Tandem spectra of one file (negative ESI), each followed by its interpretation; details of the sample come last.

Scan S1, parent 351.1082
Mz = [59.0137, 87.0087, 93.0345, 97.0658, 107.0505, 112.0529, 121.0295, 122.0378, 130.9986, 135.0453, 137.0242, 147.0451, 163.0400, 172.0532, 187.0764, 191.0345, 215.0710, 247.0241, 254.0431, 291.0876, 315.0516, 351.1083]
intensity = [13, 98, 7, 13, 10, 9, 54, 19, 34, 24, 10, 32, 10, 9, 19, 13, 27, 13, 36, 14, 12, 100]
ion = ["C2H3O2-", "C3H3O3-", "C6H5O-", "C6H9O-", "C7H7O-", "", "C7H5O2-", "C7H6O2-•", "C4H3O5-", "C8H7O2-", "C7H5O3-", "C9H7O2-", "C9H7O3-", "", "C12H11O2-", "C10H7O4-", "C13H11O3-", "", "C11H10O7-•", "C15H15O6-", "", "precursor"]
Ion formula C17H19O8-; adduct and structure open. Estimated probability 0.99. Collision energy 27.5.

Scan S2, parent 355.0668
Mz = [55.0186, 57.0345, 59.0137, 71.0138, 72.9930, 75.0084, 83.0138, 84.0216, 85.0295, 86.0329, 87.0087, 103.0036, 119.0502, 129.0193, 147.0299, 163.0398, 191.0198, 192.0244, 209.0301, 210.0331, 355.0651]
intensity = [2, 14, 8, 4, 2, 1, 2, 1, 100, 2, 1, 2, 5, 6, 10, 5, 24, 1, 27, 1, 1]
ion = ["", "", "", "", "", "", "", "", "C4H5O2-", "", "", "", "C8H7O-", "C5H5O4-", "C5H7O5-", "", "C6H7O7-", "", "C6H9O8-", "", "precursor"]
[M-H]- of C15H16O10. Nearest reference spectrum Coumaroyl + C6H9O8, O=C(C=Cc1ccc(O)cc1)OC(C(=O)O)C(O)C(O)C(O)C(=O)O; the fit is partial, so an isomer is as likely. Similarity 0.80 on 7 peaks. Collision energy 27.5.

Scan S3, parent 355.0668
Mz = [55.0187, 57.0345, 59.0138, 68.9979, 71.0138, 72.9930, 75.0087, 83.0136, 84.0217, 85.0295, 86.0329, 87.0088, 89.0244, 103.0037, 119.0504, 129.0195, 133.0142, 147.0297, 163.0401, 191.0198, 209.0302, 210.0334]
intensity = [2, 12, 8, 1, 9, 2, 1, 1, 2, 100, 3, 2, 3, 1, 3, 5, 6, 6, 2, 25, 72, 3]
ion = ["", "", "C2H3O2-", "", "C3H3O2-", "", "C2H3O3-", "", "", "C4H5O2-", "", "C3H3O3-", "C3H5O3-", "", "", "", "", "C5H7O5-", "C9H7O3-", "C6H7O7-", "C6H9O8-", ""]
[M-H]- of C15H16O10. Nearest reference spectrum Coumaroyl + C6H9O8, Oc1ccc(C=CC(=O)OC(C(=O)O)C(O)C(O)C(O)C(=O)O)cc1; the fit is partial, so an isomer is as likely. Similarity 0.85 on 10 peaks. Collision energy 27.5.

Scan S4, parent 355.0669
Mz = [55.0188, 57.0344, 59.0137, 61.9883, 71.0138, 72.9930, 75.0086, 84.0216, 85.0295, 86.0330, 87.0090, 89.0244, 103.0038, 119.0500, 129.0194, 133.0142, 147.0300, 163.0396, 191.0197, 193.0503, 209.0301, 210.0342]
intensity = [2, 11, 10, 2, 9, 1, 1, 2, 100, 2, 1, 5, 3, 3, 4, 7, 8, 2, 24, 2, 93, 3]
ion = ["", "", "C2H3O2-", "", "C3H3O2-", "", "C2H3O3-", "", "C4H5O2-", "", "C3H3O3-", "C3H5O3-", "", "", "", "", "C5H7O5-", "C9H7O3-", "C6H7O7-", "", "C6H9O8-", ""]
[M-H]- of C15H16O10. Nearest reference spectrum Coumaroyl + C6H9O8, c1cc(O)ccc1C=CC(=O)OC(C(=O)O)C(O)C(O)C(O)C(=O)O; the fit is partial, so an isomer is as likely. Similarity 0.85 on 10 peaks. Collision energy 27.5.

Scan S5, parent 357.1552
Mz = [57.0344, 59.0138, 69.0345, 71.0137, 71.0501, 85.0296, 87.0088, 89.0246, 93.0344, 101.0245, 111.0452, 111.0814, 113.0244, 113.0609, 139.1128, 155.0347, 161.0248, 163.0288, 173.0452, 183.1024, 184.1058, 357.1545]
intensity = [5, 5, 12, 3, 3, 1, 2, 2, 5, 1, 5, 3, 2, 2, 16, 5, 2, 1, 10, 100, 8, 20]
ion = ["C3H5O-", "C2H3O2-", "C4H5O-", "", "", "", "", "", "C6H5O-", "", "C6H7O2-", "", "", "", "C9H15O-", "C7H7O4-", "", "", "C7H9O5-", "C10H15O3-", "", "precursor"]
Ion C17H25O8-, likely [M-H]- of C17H26O8; structure open. Estimated probability 0.99. Collision energy 27.5.

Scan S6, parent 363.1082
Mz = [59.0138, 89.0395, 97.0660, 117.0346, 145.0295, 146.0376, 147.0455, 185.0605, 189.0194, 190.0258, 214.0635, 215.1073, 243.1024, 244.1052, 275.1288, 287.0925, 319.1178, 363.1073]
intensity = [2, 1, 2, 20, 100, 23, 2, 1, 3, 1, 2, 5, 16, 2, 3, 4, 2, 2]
ion = ["", "", "", "C8H5O-", "C9H5O2-", "C9H6O2-•", "", "", "", "", "", "C14H15O2-", "C15H15O3-", "", "", "", "", "precursor"]
Ion C18H19O8-, likely [M-H]- of C18H20O8; structure open. Estimated probability 0.98. Collision energy 27.5.

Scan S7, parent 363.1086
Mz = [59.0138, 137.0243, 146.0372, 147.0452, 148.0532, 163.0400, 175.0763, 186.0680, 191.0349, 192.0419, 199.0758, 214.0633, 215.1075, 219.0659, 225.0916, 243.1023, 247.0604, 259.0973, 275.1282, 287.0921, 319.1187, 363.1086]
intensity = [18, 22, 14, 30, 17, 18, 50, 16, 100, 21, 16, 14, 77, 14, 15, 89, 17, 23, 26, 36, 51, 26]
ion = ["C2H3O2-", "C7H5O3-", "C9H6O2-•", "C9H7O2-", "C9H8O2-•", "C9H7O3-", "C11H11O2-", "C12H10O2-•", "C10H7O4-", "", "", "C13H10O3-•", "C14H15O2-", "C12H11O4-", "C15H13O2-", "C15H15O3-", "", "C15H15O4-", "", "C16H15O5-", "C17H19O6-", "precursor"]
Ion C18H19O8-, likely [M-H]- of C18H20O8; structure open. Estimated probability 1.00. Collision energy 27.5.

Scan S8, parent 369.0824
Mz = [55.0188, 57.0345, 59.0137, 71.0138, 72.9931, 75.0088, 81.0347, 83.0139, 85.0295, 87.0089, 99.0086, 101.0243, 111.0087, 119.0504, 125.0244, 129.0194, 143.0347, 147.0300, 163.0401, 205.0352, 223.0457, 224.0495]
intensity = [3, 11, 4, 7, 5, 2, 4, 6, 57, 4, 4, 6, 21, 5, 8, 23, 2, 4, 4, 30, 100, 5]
ion = ["", "C3H5O-", "", "C3H3O2-", "C2HO3-", "", "", "C4H3O2-", "C4H5O2-", "", "", "C4H5O3-", "C5H3O3-", "C8H7O-", "C6H5O3-", "C5H5O4-", "", "", "", "C7H9O7-", "C7H11O8-", ""]
Ion C16H17O10-, likely [M-H]- of C16H18O10; structure open. Estimated probability 0.99. Collision energy 27.5.
Candidates for C16H18O10 [M-H]-, with the chance of each: COC(C(O)C(=O)O)C(O)C(OC(=O)C=Cc1ccc(O)cc1)C(=O)O (in silico) 0.09; COC(C(OC(=O)C=Cc1ccc(O)cc1)C(=O)O)C(O)C(O)C(=O)O (in silico) 0.04; none of these 0.87

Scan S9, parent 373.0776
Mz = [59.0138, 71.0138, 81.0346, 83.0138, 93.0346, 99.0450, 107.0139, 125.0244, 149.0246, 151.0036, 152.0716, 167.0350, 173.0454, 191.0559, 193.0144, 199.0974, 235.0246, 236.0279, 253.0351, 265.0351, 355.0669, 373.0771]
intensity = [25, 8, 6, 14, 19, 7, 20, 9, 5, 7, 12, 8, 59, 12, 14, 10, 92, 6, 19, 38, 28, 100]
ion = ["C2H3O2-", "C3H3O2-", "C5H5O-", "C4H3O2-", "C6H5O-", "C5H7O2-", "", "C6H5O3-", "C8H5O3-", "", "", "C8H7O4-", "C7H9O5-", "C7H11O6-", "C9H5O5-", "", "C11H7O6-", "", "C11H9O7-", "C12H9O7-", "C15H15O10-", "precursor"]
Ion C15H17O11-, likely [M-H]- of C15H18O11; structure open. Estimated probability 0.94. Collision energy 27.5.

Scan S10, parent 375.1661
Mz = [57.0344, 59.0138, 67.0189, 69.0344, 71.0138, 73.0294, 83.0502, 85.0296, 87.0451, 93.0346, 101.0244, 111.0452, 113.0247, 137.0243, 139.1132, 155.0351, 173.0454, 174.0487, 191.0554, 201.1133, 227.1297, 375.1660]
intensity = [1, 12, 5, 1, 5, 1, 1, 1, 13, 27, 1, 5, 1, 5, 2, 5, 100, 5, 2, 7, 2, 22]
ion = ["", "C2H3O2-", "C4H3O-", "", "C3H3O2-", "", "", "", "C4H7O2-", "C6H5O-", "", "C6H7O2-", "", "C7H5O3-", "", "C7H7O4-", "C7H9O5-", "", "", "C10H17O4-", "", "precursor"]
Ion C17H27O9-, likely [M-H]- of C17H28O9; structure open. Estimated probability 0.87. Collision energy 27.5.
Candidates for C17H28O9 [M-H]-, with the chance of each: O=C(O)CCCCCCCCC(=O)OC1CC(O)(C(=O)O)CC(O)C1O (in silico) 0.12; none of these 0.88

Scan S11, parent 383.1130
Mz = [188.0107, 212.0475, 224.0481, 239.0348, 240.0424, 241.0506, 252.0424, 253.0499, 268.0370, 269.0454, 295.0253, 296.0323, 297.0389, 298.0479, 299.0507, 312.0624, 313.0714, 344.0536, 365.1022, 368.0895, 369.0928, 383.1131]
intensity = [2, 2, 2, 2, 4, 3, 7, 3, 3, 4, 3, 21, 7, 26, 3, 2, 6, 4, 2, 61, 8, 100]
ion = ["", "", "", "", "", "C14H9O4-", "C15H8O4-•", "", "", "C15H9O5-", "", "", "", "C16H10O6-•", "", "", "C17H13O6-", "", "", "C20H16O7-•", "", "precursor"]
Ion formula C21H19O7-; adduct and structure open. Estimated probability 1.00. Collision energy 27.5.

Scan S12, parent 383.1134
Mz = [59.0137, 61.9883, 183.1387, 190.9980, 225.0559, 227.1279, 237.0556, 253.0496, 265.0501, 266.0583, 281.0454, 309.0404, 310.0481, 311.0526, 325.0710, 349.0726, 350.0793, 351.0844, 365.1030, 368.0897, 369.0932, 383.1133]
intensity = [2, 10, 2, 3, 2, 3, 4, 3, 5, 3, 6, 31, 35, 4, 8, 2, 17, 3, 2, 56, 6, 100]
ion = ["", "", "", "", "", "", "C15H9O3-", "", "", "", "C16H9O5-", "C17H9O6-", "C17H10O6-•", "", "", "", "C20H14O6-•", "", "", "C20H16O7-•", "", "precursor"]
Ion formula C21H19O7-; adduct and structure open. Estimated probability 0.99. Collision energy 27.5.

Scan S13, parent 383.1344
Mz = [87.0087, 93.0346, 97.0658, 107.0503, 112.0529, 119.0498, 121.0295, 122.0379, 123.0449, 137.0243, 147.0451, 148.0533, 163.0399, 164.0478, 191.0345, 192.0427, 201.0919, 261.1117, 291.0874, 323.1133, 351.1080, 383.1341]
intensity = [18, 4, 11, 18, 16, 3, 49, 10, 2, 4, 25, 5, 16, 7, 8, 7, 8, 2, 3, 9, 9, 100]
ion = ["C3H3O3-", "C6H5O-", "C6H9O-", "C7H7O-", "", "C8H7O-", "C7H5O2-", "C7H6O2-•", "C7H7O2-", "C7H5O3-", "C9H7O2-", "", "C9H7O3-", "C9H8O3-•", "C10H7O4-", "C10H8O4-•", "C13H13O2-", "", "C15H15O6-", "C16H19O7-", "C17H19O8-", "precursor"]
Ion formula C18H23O9-; adduct and structure open. Estimated probability 0.98. Collision energy 27.5.

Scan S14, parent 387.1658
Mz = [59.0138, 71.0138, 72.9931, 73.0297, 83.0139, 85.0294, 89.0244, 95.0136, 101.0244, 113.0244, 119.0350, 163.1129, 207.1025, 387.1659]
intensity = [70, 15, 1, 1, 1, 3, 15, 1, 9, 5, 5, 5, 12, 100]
ion = ["C2H3O2-", "C3H3O2-", "", "", "", "C4H5O2-", "C3H5O3-", "", "C4H5O3-", "C5H5O3-", "C4H7O4-", "C11H15O-", "C12H15O3-", "precursor"]
Ion C18H27O9-, likely [M-H]- of C18H28O9; structure open. Estimated probability 0.99. Collision energy 27.5.
Candidates for C18H28O9 [M-H]-, with the chance of each: 12:4+3O fatty acyl hexoside, O=C(O)CC1CCC(=O)C1CC=CCCOC1OC(CO)C(O)C(O)C1O 0.30; CC=CC(CC1C(=O)CCC1CC(=O)O)OC1OC(CO)C(O)C(O)C1O 0.07; beta-Glucopyranosyl-11-hydroxyjasmonic acid, CC(C=CCC1C(=O)CCC1CC(=O)O)OC1OC(CO)C(O)C(O)C1O 0.05; O=C(O)CC1CCC(=O)C1CC=CCCOC1C(CO)OC(O)C(O)C1O 0.04; CCC=CCC1C(=O)CC(OC2OC(CO)C(O)C(O)C2O)C1CC(=O)O 0.04; none of these 0.50

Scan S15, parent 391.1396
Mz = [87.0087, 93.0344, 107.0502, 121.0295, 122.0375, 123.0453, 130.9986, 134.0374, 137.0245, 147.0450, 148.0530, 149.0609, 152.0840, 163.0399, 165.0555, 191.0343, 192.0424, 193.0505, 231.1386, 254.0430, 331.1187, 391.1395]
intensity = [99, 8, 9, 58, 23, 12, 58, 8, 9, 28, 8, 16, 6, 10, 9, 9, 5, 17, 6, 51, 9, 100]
ion = ["C3H3O3-", "C6H5O-", "C7H7O-", "C7H5O2-", "C7H6O2-•", "C7H7O2-", "C4H3O5-", "", "C7H5O3-", "C9H7O2-", "", "C9H9O2-", "", "C9H7O3-", "C9H9O3-", "", "", "C10H9O4-", "C15H19O2-", "C11H10O7-•", "C18H19O6-", "precursor"]
Ion C20H23O8-, likely [M-H]- of C20H24O8; structure open. Estimated probability 0.99. Collision energy 27.5.

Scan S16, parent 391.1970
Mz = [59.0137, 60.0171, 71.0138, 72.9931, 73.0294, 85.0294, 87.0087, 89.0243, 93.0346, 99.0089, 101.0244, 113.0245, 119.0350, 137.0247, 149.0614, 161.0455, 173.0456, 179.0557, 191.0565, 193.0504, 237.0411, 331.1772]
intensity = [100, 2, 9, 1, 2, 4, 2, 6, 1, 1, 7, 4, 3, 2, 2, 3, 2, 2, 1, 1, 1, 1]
ion = ["C2H3O2-", "", "C3H3O2-", "", "", "C4H5O2-", "", "C3H5O3-", "", "", "C4H5O3-", "", "", "", "", "", "", "", "", "", "", ""]
Ion formula C18H31O9-; adduct and structure open. Estimated probability 1.00. Collision energy 27.5.

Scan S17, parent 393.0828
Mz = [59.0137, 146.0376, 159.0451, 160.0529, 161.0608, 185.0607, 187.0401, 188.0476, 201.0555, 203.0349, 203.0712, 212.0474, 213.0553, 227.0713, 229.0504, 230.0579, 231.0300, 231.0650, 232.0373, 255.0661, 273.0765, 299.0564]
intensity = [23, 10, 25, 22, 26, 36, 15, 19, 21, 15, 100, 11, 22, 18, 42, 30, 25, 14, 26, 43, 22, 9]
ion = ["C2H3O2-", "", "C10H7O2-", "C10H8O2-•", "C10H9O2-", "C12H9O2-", "C11H7O3-", "C11H8O3-•", "C12H9O3-", "C11H7O4-", "C12H11O3-", "C13H8O3-•", "C13H9O3-", "C14H11O3-", "C13H9O4-", "C13H10O4-•", "C12H7O5-", "", "C12H8O5-•", "C15H11O4-", "C15H13O5-", "C16H11O6-"]
Ion C18H17O10-, likely [M-H]- of C18H18O10; structure open. Estimated probability 0.96. Collision energy 27.5.

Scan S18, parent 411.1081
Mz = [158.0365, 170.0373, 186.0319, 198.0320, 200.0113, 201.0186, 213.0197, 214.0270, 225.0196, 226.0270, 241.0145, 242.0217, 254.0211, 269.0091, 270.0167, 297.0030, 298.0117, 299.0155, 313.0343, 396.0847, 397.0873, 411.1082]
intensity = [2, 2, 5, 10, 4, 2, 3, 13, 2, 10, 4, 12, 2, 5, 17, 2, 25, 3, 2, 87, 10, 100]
ion = ["", "", "", "", "", "", "", "", "", "", "", "", "", "", "", "", "", "", "", "C21H16O8-•", "", "precursor"]
Ion C22H19O8-, likely [M-H]- of C22H20O8; structure open. Estimated probability 0.99. Collision energy 27.5.

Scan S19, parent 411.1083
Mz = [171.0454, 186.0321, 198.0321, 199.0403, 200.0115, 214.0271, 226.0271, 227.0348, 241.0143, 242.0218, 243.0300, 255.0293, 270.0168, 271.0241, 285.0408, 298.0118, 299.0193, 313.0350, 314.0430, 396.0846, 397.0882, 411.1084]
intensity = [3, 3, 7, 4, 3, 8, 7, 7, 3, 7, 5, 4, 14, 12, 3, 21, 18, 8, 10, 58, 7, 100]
ion = ["C11H7O2-", "", "", "C12H7O3-", "", "", "", "C13H7O4-", "", "", "C13H7O5-", "", "", "", "C15H9O6-", "", "", "C16H9O7-", "C16H10O7-•", "C21H16O8-•", "", "precursor"]
Ion C22H19O8-, likely [M-H]- of C22H20O8; structure open. Estimated probability 0.98. Collision energy 27.5.

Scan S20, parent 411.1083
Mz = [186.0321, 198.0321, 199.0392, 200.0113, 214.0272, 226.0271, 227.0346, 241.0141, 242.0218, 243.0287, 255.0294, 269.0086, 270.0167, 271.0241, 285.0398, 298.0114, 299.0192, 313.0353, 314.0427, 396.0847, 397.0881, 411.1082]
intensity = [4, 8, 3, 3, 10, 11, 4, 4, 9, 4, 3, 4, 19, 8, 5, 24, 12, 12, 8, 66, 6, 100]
ion = ["", "", "", "", "", "", "C13H7O4-", "", "", "", "", "", "", "", "", "", "", "C16H9O7-", "C16H10O7-•", "C21H16O8-•", "", "precursor"]
Ion C22H19O8-, likely [M-H]- of C22H20O8; structure open. Estimated probability 0.99. Collision energy 27.5.

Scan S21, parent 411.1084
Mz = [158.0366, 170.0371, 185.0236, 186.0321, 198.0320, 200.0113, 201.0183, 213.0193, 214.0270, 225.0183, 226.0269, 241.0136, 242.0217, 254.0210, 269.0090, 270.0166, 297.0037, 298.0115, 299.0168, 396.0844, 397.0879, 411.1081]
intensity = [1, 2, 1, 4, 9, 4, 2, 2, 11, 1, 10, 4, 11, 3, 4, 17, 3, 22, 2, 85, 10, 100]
ion = ["", "", "", "", "", "", "", "", "", "", "", "", "", "", "", "", "", "", "", "C21H16O8-•", "", "precursor"]
Ion C22H19O8-, likely [M-H]- of C22H20O8; structure open. Estimated probability 0.99. Collision energy 27.5.

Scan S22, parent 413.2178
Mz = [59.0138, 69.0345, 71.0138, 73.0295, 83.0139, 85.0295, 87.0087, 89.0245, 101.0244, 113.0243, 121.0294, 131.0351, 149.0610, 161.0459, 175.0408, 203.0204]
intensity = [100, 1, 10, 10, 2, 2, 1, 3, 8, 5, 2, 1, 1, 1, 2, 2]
ion = ["C2H3O2-", "", "C3H3O2-", "C3H5O2-", "", "", "", "", "C4H5O3-", "C5H5O3-", "", "", "", "", "", ""]
Ion C21H33O8-, likely [M-H]- of C21H34O8; structure open. Estimated probability 0.97. Collision energy 27.5.
Candidates for C21H34O8 [M-H]-, with the chance of each: CC(=O)OC1C(OC(C)CCC2C(C)=CC(=O)CC2(C)C)OC(CO)C(O)C1O (in silico) 0.10; none of these 0.90

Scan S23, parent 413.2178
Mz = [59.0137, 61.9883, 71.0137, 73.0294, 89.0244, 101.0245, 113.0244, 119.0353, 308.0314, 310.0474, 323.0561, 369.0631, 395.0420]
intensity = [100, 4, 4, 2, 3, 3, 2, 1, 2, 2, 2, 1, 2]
ion = ["C2H3O2-", "", "", "", "", "", "", "", "", "", "", "", ""]
Ion C21H33O8-, likely [M-H]- of C21H34O8; structure open. Estimated probability 0.96. Collision energy 27.5.
Candidates for C21H34O8 [M-H]-, with the chance of each: CC(=O)OC1C(OC(C)CCC2C(C)=CC(=O)CC2(C)C)OC(CO)C(O)C1O (in silico) 0.10; none of these 0.90

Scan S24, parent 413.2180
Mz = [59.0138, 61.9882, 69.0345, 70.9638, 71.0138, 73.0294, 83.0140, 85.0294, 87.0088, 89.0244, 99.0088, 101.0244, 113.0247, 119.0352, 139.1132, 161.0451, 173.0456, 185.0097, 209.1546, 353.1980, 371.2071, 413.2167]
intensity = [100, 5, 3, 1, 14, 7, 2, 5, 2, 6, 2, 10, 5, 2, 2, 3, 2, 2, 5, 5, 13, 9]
ion = ["C2H3O2-", "", "", "", "C3H3O2-", "C3H5O2-", "", "C4H5O2-", "", "C3H5O3-", "", "C4H5O3-", "C5H5O3-", "", "", "", "", "", "C13H21O2-", "C19H29O6-", "C19H31O7-", "precursor"]
Ion C21H33O8-, likely [M-H]- of C21H34O8; structure open. Estimated probability 0.96. Collision energy 27.5.
Candidates for C21H34O8 [M-H]-, with the chance of each: CC(=O)OC1C(OC(C)CCC2C(C)=CC(=O)CC2(C)C)OC(CO)C(O)C1O (in silico) 0.10; none of these 0.90

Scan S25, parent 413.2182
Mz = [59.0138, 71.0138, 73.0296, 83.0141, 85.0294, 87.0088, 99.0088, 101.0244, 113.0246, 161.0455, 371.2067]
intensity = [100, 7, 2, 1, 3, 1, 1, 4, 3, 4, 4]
ion = ["C2H3O2-", "C3H3O2-", "", "", "", "", "", "C4H5O3-", "", "", ""]
Ion formula C21H33O8-; adduct and structure open. Estimated probability 1.00. Collision energy 27.5.
